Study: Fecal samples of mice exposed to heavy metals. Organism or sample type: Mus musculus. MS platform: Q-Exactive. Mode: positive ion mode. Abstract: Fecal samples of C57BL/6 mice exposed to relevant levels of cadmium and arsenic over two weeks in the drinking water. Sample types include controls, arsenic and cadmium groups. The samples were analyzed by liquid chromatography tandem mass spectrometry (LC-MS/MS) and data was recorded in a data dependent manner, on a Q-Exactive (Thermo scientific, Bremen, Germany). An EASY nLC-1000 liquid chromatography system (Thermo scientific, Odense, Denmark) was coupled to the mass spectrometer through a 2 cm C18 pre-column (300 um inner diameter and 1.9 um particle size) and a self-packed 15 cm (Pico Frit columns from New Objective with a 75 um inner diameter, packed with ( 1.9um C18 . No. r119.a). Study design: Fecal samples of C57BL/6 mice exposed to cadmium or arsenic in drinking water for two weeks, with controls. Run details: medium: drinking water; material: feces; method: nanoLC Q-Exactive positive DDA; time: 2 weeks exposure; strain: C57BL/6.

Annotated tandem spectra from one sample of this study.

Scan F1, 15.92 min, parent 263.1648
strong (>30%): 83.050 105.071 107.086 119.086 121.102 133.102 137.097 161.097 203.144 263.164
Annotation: No annotation.

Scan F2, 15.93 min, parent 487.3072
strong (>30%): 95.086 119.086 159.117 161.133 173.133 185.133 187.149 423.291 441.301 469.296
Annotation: Ion formula C29H43O6+; adduct and structure open.
Fragment ions: 95.086 C7H11+; 119.086 C9H11+; 159.117 C12H15+; 161.133 C12H17+; 173.133 C13H17+; 185.133 C14H17+; 187.149 C14H19+; 423.291 C28H39O3+; 441.301 C28H41O4+; 469.296 C29H41O5+

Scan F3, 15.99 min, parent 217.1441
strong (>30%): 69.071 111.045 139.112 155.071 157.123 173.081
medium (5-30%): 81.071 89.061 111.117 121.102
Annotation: Ion C11H21O4+, likely [M+H]+ of C11H20O4; structure open.
Chance of each structure for C11H20O4 [M+H]+: Undecanedioic acid, O=C(O)CCCCCCCCCC(=O)O (0.08); 10-Methoxy-10-oxodecanoic acid, COC(=O)CCCCCCCCC(=O)O (0.06); something else (0.86)
Fragment ions: 69.071 C5H9+; 81.071 C6H9+; 89.061 C4H9O2+; 111.045 C6H7O2+; 111.117 C8H15+; 121.102 C9H13+; 139.112 C9H15O+; 155.071 C8H11O3+; 157.123 C9H17O2+; 173.081 C8H13O4+

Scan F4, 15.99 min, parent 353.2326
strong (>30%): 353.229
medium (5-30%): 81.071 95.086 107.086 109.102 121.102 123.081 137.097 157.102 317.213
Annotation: No confident match or formula.

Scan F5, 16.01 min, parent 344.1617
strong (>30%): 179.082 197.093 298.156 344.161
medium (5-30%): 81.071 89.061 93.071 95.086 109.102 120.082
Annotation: Ion C18H22N3O4+, likely [M+H]+ of C18H21N3O4; structure open. Likely class: Carboxylic acids and derivatives.
Fragment ions: 81.071 C6H9+; 93.071 C7H9+; 95.086 C7H11+; 109.102 C8H13+; 120.082 C8H10N+; 179.082 C9H11N2O2+; 197.093 C9H13N2O3+; 298.156 C17H20N3O2+; 344.161 C18H22N3O4+ (precursor)

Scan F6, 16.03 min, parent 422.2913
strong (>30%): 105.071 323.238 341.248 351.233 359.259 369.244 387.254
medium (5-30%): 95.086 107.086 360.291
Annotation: Ion formula C24H40NO5+; adduct and structure open. Likely class: Steroids and steroid derivatives.
Fragment ions: 95.086 C7H11+; 105.071 C8H9+; 107.086 C8H11+; 323.238 C23H31O+; 341.248 C23H33O2+; 351.233 C24H31O2+; 359.259 C23H35O3+; 360.291 C23H38NO2+; 369.244 C24H33O3+; 387.254 C24H35O4+

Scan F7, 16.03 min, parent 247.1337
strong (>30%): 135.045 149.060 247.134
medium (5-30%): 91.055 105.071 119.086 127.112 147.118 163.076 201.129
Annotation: Ion formula C15H19O3+; adduct and structure open.
Fragment ions: 91.055 C7H7+; 105.071 C8H9+; 119.086 C9H11+; 127.112 C8H15O+; 135.045 C8H7O2+; 147.118 C11H15+; 149.060 C9H9O2+; 163.076 C10H11O2+; 201.129 C14H17O+; 247.134 C15H19O3+ (precursor)

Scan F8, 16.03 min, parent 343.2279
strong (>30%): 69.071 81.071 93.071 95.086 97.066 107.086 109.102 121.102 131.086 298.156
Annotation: Ion formula C22H31O3+; adduct and structure open.
Fragment ions: 69.071 C5H9+; 81.071 C6H9+; 93.071 C7H9+; 95.086 C7H11+; 97.066 C6H9O+; 107.086 C8H11+; 109.102 C8H13+; 121.102 C9H13+; 131.086 C10H11+

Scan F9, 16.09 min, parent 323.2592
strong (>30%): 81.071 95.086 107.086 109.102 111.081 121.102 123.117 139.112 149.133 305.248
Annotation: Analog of FA 18:3 methyl ester; mass difference +30.0106, +CH2O. That gives C20H34O3 ([M+H]+). The scaffold is a hypothesis.
Fragment ions: 81.071 C6H9+; 95.086 C7H11+; 107.086 C8H11+; 109.102 C8H13+; 111.081 C7H11O+; 121.102 C9H13+; 123.117 C9H15+; 139.112 C9H15O+; 149.133 C11H17+

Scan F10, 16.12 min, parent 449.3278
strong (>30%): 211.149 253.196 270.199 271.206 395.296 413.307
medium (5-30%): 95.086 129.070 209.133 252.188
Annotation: Ion formula C27H45O5+; adduct and structure open.
Chance of each structure: CC(CCCC(C)C1C(O)CC2C3C(O)CC4CC(O)CCC4(C)C3CC(O)C21C)C(=O)O as [M+H-H2O]+ (0.15); 7beta,12alpha-Dihydroxy-3-oxo-5beta-cholestan-26-oic acid, CC(CCCC(C)C1CCC2C3C(O)CC4CC(=O)CCC4(C)C3CC(O)C12C)C(=O)O as [M+H]+ (0.07); something else (0.78)
Fragment ions: 95.086 C7H11+; 129.070 C10H9+; 209.133 C16H17+; 211.149 C16H19+; 270.199 C19H26O+•; 271.206 C19H27O+; 395.296 C27H39O2+; 413.307 C27H41O3+

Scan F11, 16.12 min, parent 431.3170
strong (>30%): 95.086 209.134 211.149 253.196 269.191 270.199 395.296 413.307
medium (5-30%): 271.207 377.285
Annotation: Ion formula C27H43O4+; adduct and structure open. Likely class: Steroids and steroid derivatives.
Fragment ions: 95.086 C7H11+; 209.134 C16H17+; 211.149 C16H19+; 253.196 C19H25+; 269.191 C19H25O+; 270.199 C19H26O+•; 271.207 C19H27O+; 377.285 C27H37O+; 395.296 C27H39O2+; 413.307 C27H41O3+

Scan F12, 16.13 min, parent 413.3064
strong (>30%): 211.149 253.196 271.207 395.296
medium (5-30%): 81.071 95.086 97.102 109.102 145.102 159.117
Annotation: Ion formula C27H41O3+; adduct and structure open. Likely class: Steroids and steroid derivatives. Possibly formed in the source.
Fragment ions: 81.071 C6H9+; 95.086 C7H11+; 97.102 C7H13+; 109.102 C8H13+; 145.102 C11H13+; 159.117 C12H15+; 211.149 C16H19+; 253.196 C19H25+; 271.207 C19H27O+; 395.296 C27H39O2+

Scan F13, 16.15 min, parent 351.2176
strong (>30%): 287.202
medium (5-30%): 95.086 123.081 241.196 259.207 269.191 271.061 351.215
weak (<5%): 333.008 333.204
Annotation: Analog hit: Gibberellin A12 | C=C1CC23CC1CCC2C1(C)CCCC(C)(C(=O)O)C1C3C(=O)O | [M+H]+ | delta +18.0106 | +H2O. That gives C20H31O5+. The link is tentative.
Fragment ions: 95.086 C7H11+; 123.081 C8H11O+; 241.196 C18H25+; 259.207 C18H27O+; 269.191 C19H25O+; 287.202 C19H27O2+; 351.215 C20H31O5+ (precursor)

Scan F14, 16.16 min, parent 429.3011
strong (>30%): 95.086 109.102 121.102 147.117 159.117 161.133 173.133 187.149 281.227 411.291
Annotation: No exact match. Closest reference: Muricholic acid, CC(CCC(=O)O)C1CCC2C3C(O)C(O)C4CC(O)CCC4(C)C3CCC12C ([M+H-2H2O]+ 373.2737), shifted by +56.0262 (+C3H4O). That gives C27H41O4+. The formula is firmer than the structure.
Fragment ions: 95.086 C7H11+; 109.102 C8H13+; 121.102 C9H13+; 147.117 C11H15+; 159.117 C12H15+; 161.133 C12H17+; 173.133 C13H17+; 187.149 C14H19+; 411.291 C27H39O3+

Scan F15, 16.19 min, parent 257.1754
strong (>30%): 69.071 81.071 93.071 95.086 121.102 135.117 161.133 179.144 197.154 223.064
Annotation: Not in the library, but it fragments like Acaranoic acid (CCCCCCCCCCC1CC(C(=O)O)C(C)C(=O)O1) offset by -42.0470 = -C3H6. That gives C14H24O4 ([M+H]+). Treat the relationship as a lead only.
Fragment ions: 69.071 C5H9+; 81.071 C6H9+; 93.071 C7H9+; 95.086 C7H11+; 121.102 C9H13+; 135.117 C10H15+; 161.133 C12H17+

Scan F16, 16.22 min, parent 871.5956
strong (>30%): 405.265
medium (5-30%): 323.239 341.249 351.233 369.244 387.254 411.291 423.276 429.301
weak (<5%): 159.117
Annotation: Not annotated.

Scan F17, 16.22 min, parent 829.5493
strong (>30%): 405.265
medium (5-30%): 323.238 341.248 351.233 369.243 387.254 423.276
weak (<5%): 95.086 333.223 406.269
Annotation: Not annotated.

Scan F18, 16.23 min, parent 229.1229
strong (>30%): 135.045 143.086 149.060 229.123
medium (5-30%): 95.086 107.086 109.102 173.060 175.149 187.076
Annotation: Ion formula C15H17O2+; adduct and structure open.
Fragment ions: 95.086 C7H11+; 107.086 C8H11+; 109.102 C8H13+; 135.045 C8H7O2+; 143.086 C11H11+; 149.060 C9H9O2+; 173.060 C11H9O2+; 187.076 C12H11O2+; 229.123 C15H17O2+ (precursor)

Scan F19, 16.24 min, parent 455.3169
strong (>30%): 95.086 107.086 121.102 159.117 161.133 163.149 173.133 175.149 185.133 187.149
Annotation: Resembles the [M+H-H2O]+ spectrum of Asiatic Acid (CC1CCC2(C(=O)O)CCC3(C)C(=CCC4C5(C)CC(O)C(O)C(C)(CO)C5CCC43C)C2C1C, m/z 471.3469); the precursor differs by -CH4. That gives C29H43O4+. The scaffold is a hypothesis.
Fragment ions: 95.086 C7H11+; 107.086 C8H11+; 121.102 C9H13+; 159.117 C12H15+; 161.133 C12H17+; 163.149 C12H19+; 173.133 C13H17+; 175.149 C13H19+; 185.133 C14H17+; 187.149 C14H19+

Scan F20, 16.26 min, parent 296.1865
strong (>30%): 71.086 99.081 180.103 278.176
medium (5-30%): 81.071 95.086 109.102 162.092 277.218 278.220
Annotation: Ion C16H26NO4+, likely [M+H]+ of C16H25NO4; structure open.
Fragment ions: 71.086 C5H11+; 81.071 C6H9+; 95.086 C7H11+; 99.081 C6H11O+; 109.102 C8H13+; 162.092 C10H12NO+; 180.103 C10H14NO2+; 278.176 C16H24NO3+

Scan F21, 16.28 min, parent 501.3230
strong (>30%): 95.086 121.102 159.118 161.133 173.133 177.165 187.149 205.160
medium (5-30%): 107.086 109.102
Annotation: Ion formula C30H45O6+; adduct and structure open. Likely class: Prenol lipids.
Fragment ions: 95.086 C7H11+; 107.086 C8H11+; 109.102 C8H13+; 121.102 C9H13+; 159.118 C12H15+; 161.133 C12H17+; 173.133 C13H17+; 177.165 C13H21+; 187.149 C14H19+; 205.160 C14H21O+

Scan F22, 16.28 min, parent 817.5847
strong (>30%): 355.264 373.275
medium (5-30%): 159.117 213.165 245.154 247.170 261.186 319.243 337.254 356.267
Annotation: Ion formula C48H81O10+; adduct and structure open.
Chance of each structure for C24H40O5 [2M+H]+: cholic acid, CC(CCC(=O)O)C1CCC2C3C(O)CC4CC(O)CCC4(C)C3CC(O)C12C (0.30); something else (0.70)
Fragment ions: 159.117 C12H15+; 213.165 C16H21+; 245.154 C16H21O2+; 247.170 C16H23O2+; 261.186 C17H25O2+; 319.243 C24H31+; 337.254 C24H33O+; 355.264 C24H35O2+; 373.275 C24H37O3+

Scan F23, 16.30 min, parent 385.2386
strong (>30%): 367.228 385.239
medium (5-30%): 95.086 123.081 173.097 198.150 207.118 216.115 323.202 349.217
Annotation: Ion formula C24H33O4+; adduct and structure open.
Fragment ions: 95.086 C7H11+; 123.081 C8H11O+; 173.097 C12H13O+; 207.118 C16H15+; 216.115 C14H16O2+•; 323.202 C22H27O2+; 349.217 C24H29O2+; 367.228 C24H31O3+; 385.239 C24H33O4+ (precursor)

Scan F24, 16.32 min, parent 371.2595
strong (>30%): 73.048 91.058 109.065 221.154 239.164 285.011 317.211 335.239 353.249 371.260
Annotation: Ion formula C24H35O3+; adduct and structure open. Possibly formed in the source.
Fragment ions: 109.065 C7H9O+; 221.154 C14H21O2+; 335.239 C24H31O+; 353.249 C24H33O2+; 371.260 C24H35O3+ (precursor)

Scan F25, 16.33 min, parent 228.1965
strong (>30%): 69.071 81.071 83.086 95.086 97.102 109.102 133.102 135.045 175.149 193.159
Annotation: Ion formula C13H26NO2+; adduct and structure open. Likely class: Fatty Acyls.
Fragment ions: 69.071 C5H9+; 81.071 C6H9+; 83.086 C6H11+; 95.086 C7H11+; 97.102 C7H13+; 109.102 C8H13+; 133.102 C10H13+; 175.149 C13H19+; 193.159 C13H21O+

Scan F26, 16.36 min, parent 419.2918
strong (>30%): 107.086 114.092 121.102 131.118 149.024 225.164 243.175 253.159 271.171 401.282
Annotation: Ion formula C24H39N2O4+; adduct and structure open.
Fragment ions: 107.086 C8H11+; 114.092 C6H12NO+; 121.102 C9H13+; 131.118 C6H15N2O+; 149.024 C8H5O3+; 225.164 C17H21+; 243.175 C17H23O+; 271.171 C18H23O2+; 401.282 C24H37N2O3+

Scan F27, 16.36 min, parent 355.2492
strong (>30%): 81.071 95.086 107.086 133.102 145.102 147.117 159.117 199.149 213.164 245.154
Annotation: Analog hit: cholic acid | CC(CCC(=O)O)C1CCC2C3C(O)CC4CC(O)CCC4(C)C3CC(O)C12C | [M+H]+ | delta -54.0470 | -C4H6. Ion C20H35O5+, neutral C20H34O5. Treat the relationship as a lead only.
Fragment ions: 81.071 C6H9+; 95.086 C7H11+; 107.086 C8H11+; 133.102 C10H13+; 145.102 C11H13+; 147.117 C11H15+; 159.117 C12H15+

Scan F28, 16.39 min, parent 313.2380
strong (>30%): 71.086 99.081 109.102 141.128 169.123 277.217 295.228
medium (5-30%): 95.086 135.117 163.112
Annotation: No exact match. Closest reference: FA 18:2;O3 ([M+H-H2O]+ 311.2217), shifted by +2.0157 (+H2). Ion formula C18H33O4+. Likely change: two more hydrogens (a reduced form). The formula is firmer than the structure.
Fragment ions: 71.086 C5H11+; 95.086 C7H11+; 99.081 C6H11O+; 109.102 C8H13+; 135.117 C10H15+; 163.112 C11H15O+; 277.217 C18H29O2+; 295.228 C18H31O3+

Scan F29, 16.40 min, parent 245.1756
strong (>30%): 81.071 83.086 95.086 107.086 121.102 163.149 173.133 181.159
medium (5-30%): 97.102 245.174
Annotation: Putatively Brassylic acid (C13H24O4, [M+H]+): O=C(O)CCCCCCCCCCCC(=O)O Chain isomers are possible. (Fatty Acyls).
Fragment ions: 81.071 C6H9+; 83.086 C6H11+; 95.086 C7H11+; 97.102 C7H13+; 107.086 C8H11+; 121.102 C9H13+; 163.149 C12H19+; 173.133 C13H17+; 181.159 C12H21O+; 245.174 C13H25O4+ (precursor)

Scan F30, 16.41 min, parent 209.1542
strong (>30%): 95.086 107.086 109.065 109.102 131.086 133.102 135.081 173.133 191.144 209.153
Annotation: No annotation.

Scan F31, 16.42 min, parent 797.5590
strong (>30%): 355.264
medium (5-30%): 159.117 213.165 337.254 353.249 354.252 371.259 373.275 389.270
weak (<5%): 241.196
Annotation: No annotation.

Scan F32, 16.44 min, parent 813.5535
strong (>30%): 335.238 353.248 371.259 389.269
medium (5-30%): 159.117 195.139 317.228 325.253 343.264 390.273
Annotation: Ion formula C48H77O10+; adduct and structure open. Likely class: Steroids and steroid derivatives.
Fragment ions: 159.117 C12H15+; 195.139 C12H19O2+; 317.228 C24H29+; 325.253 C23H33O+; 335.238 C24H31O+; 343.264 C23H35O2+; 353.248 C24H33O2+; 371.259 C24H35O3+; 389.269 C24H37O4+

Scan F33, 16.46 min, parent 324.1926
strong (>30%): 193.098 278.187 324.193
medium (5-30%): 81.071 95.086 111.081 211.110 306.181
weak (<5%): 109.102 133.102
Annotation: Ion C16H26N3O4+, likely [M+H]+ of C16H25N3O4; structure open. Likely class: Carboxylic acids and derivatives.
Fragment ions: 81.071 C6H9+; 95.086 C7H11+; 109.102 C8H13+; 111.081 C7H11O+; 133.102 C10H13+; 193.098 C10H13N2O2+; 211.110 C10H15N2O3+; 278.187 C15H24N3O2+; 324.193 C16H26N3O4+ (precursor)

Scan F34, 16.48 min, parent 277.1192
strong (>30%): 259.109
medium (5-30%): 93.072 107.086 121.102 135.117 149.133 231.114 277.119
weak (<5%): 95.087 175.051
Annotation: Ion formula probably C14H17N2O4+.
Fragment ions: 107.086 C8H11+; 121.102 C9H13+; 135.117 C10H15+; 149.133 C11H17+; 175.051 C9H7N2O2+; 231.114 C13H15N2O2+; 259.109 C14H15N2O3+; 277.119 C14H17N2O4+ (precursor)

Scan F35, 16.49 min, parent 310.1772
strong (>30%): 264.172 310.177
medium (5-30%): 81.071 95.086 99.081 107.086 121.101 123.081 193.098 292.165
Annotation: Ion C15H24N3O4+, likely [M+H]+ of C15H23N3O4; structure open.
Chance of each structure for C15H23N3O4 [M+H]+: NC(=O)c1noc(C(CCCC2CCCCC2)CC(=O)O)n1 (0.13); CC1Cc2noc(=O)n2C2C(CCC(N)C(=O)O)CCCC12 (0.05); something else (0.82)
Fragment ions: 81.071 C6H9+; 95.086 C7H11+; 99.081 C6H11O+; 107.086 C8H11+; 121.101 C9H13+; 123.081 C8H11O+; 193.098 C10H13N2O2+; 264.172 C14H22N3O2+; 310.177 C15H24N3O4+ (precursor)

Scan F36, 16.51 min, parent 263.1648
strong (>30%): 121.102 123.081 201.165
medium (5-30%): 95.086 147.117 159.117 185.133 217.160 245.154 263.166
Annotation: Ion formula C16H23O3+; adduct and structure open.
Fragment ions: 95.086 C7H11+; 121.102 C9H13+; 123.081 C8H11O+; 147.117 C11H15+; 159.117 C12H15+; 185.133 C14H17+; 201.165 C15H21+; 217.160 C15H21O+; 245.154 C16H21O2+; 263.166 C16H23O3+ (precursor)

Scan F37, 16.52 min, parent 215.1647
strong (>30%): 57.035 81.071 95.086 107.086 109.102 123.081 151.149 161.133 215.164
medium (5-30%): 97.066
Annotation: Ion C12H23O3+, likely [M+H]+ of C12H22O3; structure open.
Fragment ions: 57.035 C3H5O+; 81.071 C6H9+; 95.086 C7H11+; 97.066 C6H9O+; 107.086 C8H11+; 109.102 C8H13+; 151.149 C11H19+; 161.133 C12H17+; 215.164 C12H23O3+ (precursor)

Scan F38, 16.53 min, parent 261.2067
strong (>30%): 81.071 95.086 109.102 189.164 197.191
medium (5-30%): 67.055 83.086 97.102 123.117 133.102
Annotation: Ion C14H29O4+, likely [M+H]+ of C14H28O4; structure open.
Chance of each structure for C14H28O4 [M+H]+: 2,14-dihydroxytetradecanoic acid, O=C(O)C(O)CCCCCCCCCCCCO (0.43); something else (0.57)
Fragment ions: 67.055 C5H7+; 81.071 C6H9+; 83.086 C6H11+; 95.086 C7H11+; 97.102 C7H13+; 109.102 C8H13+; 123.117 C9H15+; 133.102 C10H13+; 189.164 C14H21+; 197.191 C13H25O+
